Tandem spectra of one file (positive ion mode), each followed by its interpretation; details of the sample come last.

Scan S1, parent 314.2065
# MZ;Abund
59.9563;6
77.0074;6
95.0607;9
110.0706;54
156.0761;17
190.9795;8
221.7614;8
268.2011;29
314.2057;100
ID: Ion formula C15H28N3O4+; adduct and structure open. Retention 59 s.
Peak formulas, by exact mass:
314.2057 = C15H28N3O4+ (precursor)
268.2011 = C14H26N3O2+ (CH2O2 lost)
156.0761 = C6H10N3O2+
110.0706 = C5H8N3+
95.0607 = C5H7N2+

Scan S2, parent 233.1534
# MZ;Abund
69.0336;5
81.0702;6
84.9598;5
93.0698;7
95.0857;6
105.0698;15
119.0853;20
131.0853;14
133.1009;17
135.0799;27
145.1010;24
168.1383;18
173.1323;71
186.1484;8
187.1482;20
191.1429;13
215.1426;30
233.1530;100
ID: Ion formula C15H21O2+; adduct and structure open. Retention 141 s.
Peak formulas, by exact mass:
233.1530 = C15H21O2+ (precursor)
215.1426 = C15H19O+ (H2O lost)
191.1429 = C13H19O+ (C2H2O lost)
187.1482 = C14H19+ (CH2O2 lost)
173.1323 = C13H17+ (C2H4O2 lost)
145.1010 = C11H13+ (C4H8O2 lost)
135.0799 = C9H11O+ (C6H10O lost)
133.1009 = C10H13+
131.0853 = C10H11+
119.0853 = C9H11+
105.0698 = C8H9+
95.0857 = C7H11+
93.0698 = C7H9+
81.0702 = C6H9+
69.0336 = C4H5O+

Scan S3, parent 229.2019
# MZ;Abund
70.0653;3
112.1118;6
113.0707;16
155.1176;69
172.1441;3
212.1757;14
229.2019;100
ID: Likely formula C11H24N4O ([M+H]+, ion C11H25N4O+). Retention 149 s.
Structure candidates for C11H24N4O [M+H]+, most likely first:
NCCCNCCCCN1CCCNC1=O (in silico) 0.15
N-(3-aminopropyl)-N'-(3-isocyanatopropyl)butane-1,4-diamine, NCCCNCCCCNCCCN=C=O 0.03
none of these 0.82
Peak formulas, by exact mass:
229.2019 = C11H25N4O+ (precursor)
212.1757 = C11H22N3O+ (NH3 lost)
172.1441 = C8H18N3O+ (C3H7N lost)
155.1176 = C8H15N2O+ (C3H10N2 lost)
113.0707 = C5H9N2O+
112.1118 = C7H14N+
70.0653 = C4H8N+

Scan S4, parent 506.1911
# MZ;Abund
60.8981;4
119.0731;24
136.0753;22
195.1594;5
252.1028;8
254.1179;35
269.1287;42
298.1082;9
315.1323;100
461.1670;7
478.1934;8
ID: Likely formula C27H27N3O7 ([M+H]+, ion C27H28N3O7+). Retention 148 s.
Peak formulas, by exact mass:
315.1323 = C17H19N2O4+
269.1287 = C16H17N2O2+
254.1179 = C16H16NO2+
136.0753 = C8H10NO+
119.0731 = C8H9N+•

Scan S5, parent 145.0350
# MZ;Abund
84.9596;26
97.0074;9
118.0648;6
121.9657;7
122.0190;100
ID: Unknown. Retention 50 s.

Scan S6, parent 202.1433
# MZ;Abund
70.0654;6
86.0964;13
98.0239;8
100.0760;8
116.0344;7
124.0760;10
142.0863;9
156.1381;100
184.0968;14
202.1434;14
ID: Likely formula C10H19NO3 ([M+H]+, ion C10H20NO3+). Class: Carboxylic acids and derivatives. Retention 33 s.
Structure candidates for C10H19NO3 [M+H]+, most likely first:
CC(=O)C(C)NC(CC(C)C)C(=O)O (in silico) 0.16
CCC(C)C(NC(C)C(C)=O)C(=O)O (in silico) 0.04
4-methyl-2-(2-oxobutylamino)pentanoic acid, CCC(=O)CNC(CC(C)C)C(=O)O 0.03
none of these 0.77
Peak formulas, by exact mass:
202.1434 = C10H20NO3+ (precursor)
156.1381 = C9H18NO+ (CH2O2 lost)
142.0863 = C7H12NO2+ (C3H8O lost)
124.0760 = C7H10NO+ (C3H10O2 lost)
116.0344 = C4H6NO3+ (C6H14 lost)
100.0760 = C5H10NO+
98.0239 = C4H4NO2+
86.0964 = C5H12N+
70.0654 = C4H8N+

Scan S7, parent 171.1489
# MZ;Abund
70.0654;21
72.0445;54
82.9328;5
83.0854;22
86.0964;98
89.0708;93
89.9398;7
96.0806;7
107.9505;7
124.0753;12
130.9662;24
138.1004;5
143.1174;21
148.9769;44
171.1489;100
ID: Likely formula C9H18N2O ([M+H]+, ion C9H19N2O+). Retention 35 s.
Peak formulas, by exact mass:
171.1489 = C9H19N2O+ (precursor)
143.1174 = C7H15N2O+ (C2H4 lost)
96.0806 = C6H10N+ (C3H9NO lost)
89.0708 = C3H9N2O+ (C6H10 lost)
86.0964 = C5H12N+ (C4H7NO lost)
83.0854 = C6H11+ (C3H8N2O lost)
72.0445 = C3H6NO+ (C6H13N lost)
70.0654 = C4H8N+

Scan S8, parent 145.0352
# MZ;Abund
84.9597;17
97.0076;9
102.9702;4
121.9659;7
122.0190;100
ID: Unassigned. Retention 167 s.

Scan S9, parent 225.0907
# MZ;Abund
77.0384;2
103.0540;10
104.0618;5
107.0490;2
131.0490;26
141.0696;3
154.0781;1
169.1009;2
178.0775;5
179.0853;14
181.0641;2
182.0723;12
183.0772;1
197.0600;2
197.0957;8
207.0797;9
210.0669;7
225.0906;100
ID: Ion formula C15H13O2+; adduct and structure open. Retention 150 s.
Peak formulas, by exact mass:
225.0906 = C15H13O2+ (precursor)
210.0669 = C14H10O2+•
207.0797 = C15H11O+ (H2O lost)
197.0957 = C14H13O+ (CO lost)
197.0600 = C13H9O2+ (C2H4 lost)
182.0723 = C13H10O+•
181.0641 = C13H9O+ (C2H4O lost)
179.0853 = C14H11+ (CH2O2 lost)
178.0775 = C14H10+•
169.1009 = C13H13+ (C2O2 lost)
141.0696 = C11H9+ (C4H4O2 lost)
131.0490 = C9H7O+ (C6H6O lost)
107.0490 = C7H7O+
104.0618 = C8H8+•
103.0540 = C8H7+
77.0384 = C6H5+

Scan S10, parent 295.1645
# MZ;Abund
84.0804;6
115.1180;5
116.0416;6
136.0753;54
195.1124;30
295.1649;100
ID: Likely formula C15H22N2O4 ([M+H]+, ion C15H23N2O4+). Retention 118 s.
Structure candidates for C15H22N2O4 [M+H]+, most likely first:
H-Tyr-Ile-OH, CCC(C)C(NC(=O)C(N)Cc1ccc(O)cc1)C(=O)O 0.17
none of these 0.83
Peak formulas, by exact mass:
295.1649 = C15H23N2O4+ (precursor)
195.1124 = C10H15N2O2+
136.0753 = C8H10NO+
84.0804 = C5H10N+

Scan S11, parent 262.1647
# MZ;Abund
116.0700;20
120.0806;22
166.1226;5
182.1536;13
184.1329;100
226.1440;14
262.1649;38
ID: Ion formula C12H24NO5+; adduct and structure open. Retention 132 s.
Peak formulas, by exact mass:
262.1649 = C12H24NO5+ (precursor)
226.1440 = C12H20NO3+ (2 H2O lost)
184.1329 = C10H18NO2+ (C2H6O3 lost)
182.1536 = C11H20NO+ (CH4O4 lost)
166.1226 = C10H16NO+ (C2H8O4 lost)
120.0806 = C8H10N+
116.0700 = C5H10NO2+

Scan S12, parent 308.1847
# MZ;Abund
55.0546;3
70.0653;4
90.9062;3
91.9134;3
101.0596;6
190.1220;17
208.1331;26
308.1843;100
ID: Best ion formula, uncertain: C17H26NO4+. Retention 155 s.
Peak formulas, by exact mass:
308.1843 = C17H26NO4+ (precursor)
208.1331 = C12H18NO2+
190.1220 = C12H16NO+
101.0596 = C5H9O2+
70.0653 = C4H8N+
55.0546 = C4H7+

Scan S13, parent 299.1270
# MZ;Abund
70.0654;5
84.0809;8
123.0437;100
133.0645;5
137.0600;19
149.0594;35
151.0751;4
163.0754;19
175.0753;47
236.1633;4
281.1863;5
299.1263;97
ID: Ion formula C18H19O4+; adduct and structure open. Retention 151 s.
Peak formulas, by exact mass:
299.1263 = C18H19O4+ (precursor)
175.0753 = C11H11O2+
163.0754 = C10H11O2+
151.0751 = C9H11O2+
149.0594 = C9H9O2+
137.0600 = C8H9O2+
133.0645 = C9H9O+
123.0437 = C7H7O2+

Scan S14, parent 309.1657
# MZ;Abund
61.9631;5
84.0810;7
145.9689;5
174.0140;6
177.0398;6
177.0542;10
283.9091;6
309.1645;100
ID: No confident match or formula. Retention 140 s.

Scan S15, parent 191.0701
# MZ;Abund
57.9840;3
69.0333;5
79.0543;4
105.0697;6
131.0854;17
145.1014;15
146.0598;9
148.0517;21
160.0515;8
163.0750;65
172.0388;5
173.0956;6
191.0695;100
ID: Ion formula C11H11O3+; adduct and structure open. Class: Cinnamic acids and derivatives. Retention 154 s.
Peak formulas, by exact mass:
191.0695 = C11H11O3+ (precursor)
163.0750 = C10H11O2+ (CO lost)
160.0515 = C10H8O2+•
148.0517 = C9H8O2+•
105.0697 = C8H9+ (C3H2O3 lost)
79.0543 = C6H7+
69.0333 = C4H5O+

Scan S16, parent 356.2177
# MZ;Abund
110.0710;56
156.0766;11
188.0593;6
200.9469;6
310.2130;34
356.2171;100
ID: Ion formula C17H30N3O5+; adduct and structure open. Class: Carboxylic acids and derivatives. Retention 118 s.
Structure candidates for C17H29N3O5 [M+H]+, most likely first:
N(alpha)-acetyl-N(tele)-(1,4-dihydroxynonan-3-yl)-histidine, CCCCCC(O)C(CCO)n1cnc(CC(NC(C)=O)C(=O)O)c1 0.11
none of these 0.89
Peak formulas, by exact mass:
356.2171 = C17H30N3O5+ (precursor)
310.2130 = C16H28N3O3+ (CH2O2 lost)
156.0766 = C6H10N3O2+
110.0710 = C5H8N3+

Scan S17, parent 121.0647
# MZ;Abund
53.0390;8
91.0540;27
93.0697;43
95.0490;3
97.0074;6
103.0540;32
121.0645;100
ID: Ion formula C8H9O+; adduct and structure open. Class: Benzene and substituted derivatives. Retention 157 s.
Peak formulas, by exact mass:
121.0645 = C8H9O+ (precursor)
103.0540 = C8H7+ (H2O lost)
95.0490 = C6H7O+ (C2H2 lost)
93.0697 = C7H9+ (CO lost)
91.0540 = C7H7+ (CH2O lost)
53.0390 = C4H5+ (C4H4O lost)

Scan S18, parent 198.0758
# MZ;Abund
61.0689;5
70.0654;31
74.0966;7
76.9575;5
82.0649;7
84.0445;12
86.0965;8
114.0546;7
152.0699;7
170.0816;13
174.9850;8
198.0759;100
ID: Ion formula C9H12NO4+; adduct and structure open. Class: Carboxylic acids and derivatives. Retention 34 s.
Structure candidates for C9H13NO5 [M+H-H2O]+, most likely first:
Succinyl-L-proline, O=C(O)CCC(=O)N1CCCC1C(=O)O 0.25
none of these 0.75
Peak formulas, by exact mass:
198.0759 = C9H12NO4+ (precursor)
170.0816 = C8H12NO3+ (CO lost)
152.0699 = C8H10NO2+ (CH2O2 lost)
114.0546 = C5H8NO2+ (C4H4O2 lost)
84.0445 = C4H6NO+
82.0649 = C5H8N+
70.0654 = C4H8N+

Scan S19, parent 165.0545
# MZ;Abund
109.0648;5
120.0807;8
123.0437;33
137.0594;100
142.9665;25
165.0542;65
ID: Ion formula C9H9O3+; adduct and structure open. Retention 68 s.
Peak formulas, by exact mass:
165.0542 = C9H9O3+ (precursor)
137.0594 = C8H9O2+ (CO lost)
123.0437 = C7H7O2+ (C2H2O lost)
109.0648 = C7H9O+ (C2O2 lost)

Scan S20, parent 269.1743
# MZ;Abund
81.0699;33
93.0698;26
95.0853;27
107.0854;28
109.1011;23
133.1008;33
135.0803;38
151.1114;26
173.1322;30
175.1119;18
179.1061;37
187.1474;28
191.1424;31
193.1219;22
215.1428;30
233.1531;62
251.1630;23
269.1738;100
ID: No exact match. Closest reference: Dihydroartemisinin, CC1CCC2C(C)C(O)OC3OC4(C)CCC1C32OO4 ([M+H-H2O]+ 267.1591), shifted by +2.0157 (+H2). (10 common, 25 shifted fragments) That gives C15H25O4+. The scaffold is a hypothesis. Retention 140 s.
Peak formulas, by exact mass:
269.1738 = C15H25O4+ (precursor)
251.1630 = C15H23O3+ (H2O lost)
233.1531 = C15H21O2+ (2 H2O lost)
215.1428 = C15H19O+ (3 H2O lost)
193.1219 = C12H17O2+ (C3H8O2 lost)
191.1424 = C13H19O+ (C2H6O3 lost)
187.1474 = C14H19+ (CH6O4 lost)
175.1119 = C12H15O+ (C3H10O3 lost)
173.1322 = C13H17+ (C2H8O4 lost)
151.1114 = C10H15O+
135.0803 = C9H11O+
133.1008 = C10H13+
109.1011 = C8H13+
107.0854 = C8H11+
95.0853 = C7H11+
93.0698 = C7H9+
81.0699 = C6H9+

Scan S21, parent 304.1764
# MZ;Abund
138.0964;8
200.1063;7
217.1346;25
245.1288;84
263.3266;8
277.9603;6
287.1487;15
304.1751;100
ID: Likely formula C15H21N5O2 ([M+H]+, ion C15H22N5O2+). Retention 43 s.
Structure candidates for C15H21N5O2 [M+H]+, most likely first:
N=C(N)NCCCC1NC(=O)C(Cc2ccccc2)NC1=O 0.41
none of these 0.59
Peak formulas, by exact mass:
304.1751 = C15H22N5O2+ (precursor)
287.1487 = C15H19N4O2+ (NH3 lost)
245.1288 = C14H17N2O2+ (CH5N3 lost)
200.1063 = C13H14NO+

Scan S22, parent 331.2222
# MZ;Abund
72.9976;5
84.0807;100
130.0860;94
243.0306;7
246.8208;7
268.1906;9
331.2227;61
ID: Likely formula C16H30N2O5 ([M+H]+, ion C16H31N2O5+). Retention 76 s.
Structure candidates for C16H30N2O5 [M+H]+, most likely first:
NC(CCCCNC(=O)CCCCCCCCC(=O)O)C(=O)O (in silico) 0.12
NCCCCC(NC(=O)CCCCCCCCC(=O)O)C(=O)O (in silico) 0.07
none of these 0.81
Peak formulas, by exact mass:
331.2227 = C16H31N2O5+ (precursor)
268.1906 = C15H26NO3+ (CH5NO2 lost)
130.0860 = C6H12NO2+
84.0807 = C5H10N+

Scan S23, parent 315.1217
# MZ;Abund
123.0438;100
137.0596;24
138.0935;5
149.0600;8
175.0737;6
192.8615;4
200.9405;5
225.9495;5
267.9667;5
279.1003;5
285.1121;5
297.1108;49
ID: Likely formula C18H18O5 ([M+H]+, ion C18H19O5+). Retention 144 s.
Peak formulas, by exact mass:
297.1108 = C18H17O4+ (H2O lost)
285.1121 = C17H17O4+ (CH2O lost)
279.1003 = C18H15O3+ (2 H2O lost)
149.0600 = C9H9O2+
137.0596 = C8H9O2+
123.0438 = C7H7O2+

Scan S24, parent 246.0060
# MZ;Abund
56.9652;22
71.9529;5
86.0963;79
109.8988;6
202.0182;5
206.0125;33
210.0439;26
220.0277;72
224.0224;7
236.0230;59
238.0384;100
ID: Unassigned. Retention 99 s.

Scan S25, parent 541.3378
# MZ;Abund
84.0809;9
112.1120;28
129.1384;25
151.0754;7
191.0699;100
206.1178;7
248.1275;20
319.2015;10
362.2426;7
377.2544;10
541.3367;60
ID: Likely formula C30H44N4O5 ([M+H]+, ion C30H45N4O5+). Retention 154 s.
Peak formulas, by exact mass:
541.3367 = C30H45N4O5+ (precursor)
377.2544 = C20H33N4O3+
362.2426 = C20H32N3O3+
319.2015 = C18H27N2O3+
248.1275 = C14H18NO3+
206.1178 = C12H16NO2+
191.0699 = C11H11O3+
151.0754 = C9H11O2+
129.1384 = C7H17N2+
112.1120 = C7H14N+
84.0809 = C5H10N+

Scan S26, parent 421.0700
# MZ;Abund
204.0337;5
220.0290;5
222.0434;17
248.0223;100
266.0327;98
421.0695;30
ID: Unassigned. Retention 143 s.

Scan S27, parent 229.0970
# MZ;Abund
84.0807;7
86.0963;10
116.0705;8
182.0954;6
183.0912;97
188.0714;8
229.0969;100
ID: Best ion formula, uncertain: C13H13N2O2+. Retention 137 s.
Structure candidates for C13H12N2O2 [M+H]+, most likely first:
CC1=NC(C(=O)O)Cc2c1[nH]c1ccccc21 0.32
none of these 0.68
Peak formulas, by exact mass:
229.0969 = C13H13N2O2+ (precursor)
183.0912 = C12H11N2+ (CH2O2 lost)

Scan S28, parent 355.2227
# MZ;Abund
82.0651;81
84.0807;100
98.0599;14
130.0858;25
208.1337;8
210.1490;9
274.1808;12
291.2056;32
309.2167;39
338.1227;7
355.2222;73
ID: Best ion formula, uncertain: C18H31N2O5+. This ion alone may not settle the call. Retention 171 s.
Peak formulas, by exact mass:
355.2222 = C18H31N2O5+ (precursor)
309.2167 = C17H29N2O3+ (CH2O2 lost)
291.2056 = C17H27N2O2+ (CH2O2 + H2O lost)
274.1808 = C17H24NO2+ (CH7NO3 lost)
210.1490 = C12H20NO2+
208.1337 = C12H18NO2+
130.0858 = C6H12NO2+
98.0599 = C5H8NO+
84.0807 = C5H10N+
82.0651 = C5H8N+

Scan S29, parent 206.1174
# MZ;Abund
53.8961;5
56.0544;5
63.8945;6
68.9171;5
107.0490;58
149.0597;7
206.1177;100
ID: Ion formula C12H16NO2+; adduct and structure open. Retention 37 s.
Peak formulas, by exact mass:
206.1177 = C12H16NO2+ (precursor)
149.0597 = C9H9O2+ (C3H7N lost)
107.0490 = C7H7O+ (C5H9NO lost)

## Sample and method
Species: Mus musculus
Instrument: Q Exactive
Study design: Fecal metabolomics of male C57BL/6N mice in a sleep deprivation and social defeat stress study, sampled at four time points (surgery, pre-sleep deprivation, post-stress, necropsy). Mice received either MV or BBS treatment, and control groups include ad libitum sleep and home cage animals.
Sample: material: stool; method: C18 reverse phase, positive mode, Q Exactive; extract: methanol-water (1:1); strain: C57BL/6N; latitude and longitude as deposited: 42.06 N, 87.67 W; treatment: BBS (control); time: necropsy; sleep: sleep deprivation
Project: ONR Primary - Stool
Keywords: sleep, GNPS, ONR, Stool, Metabolomics
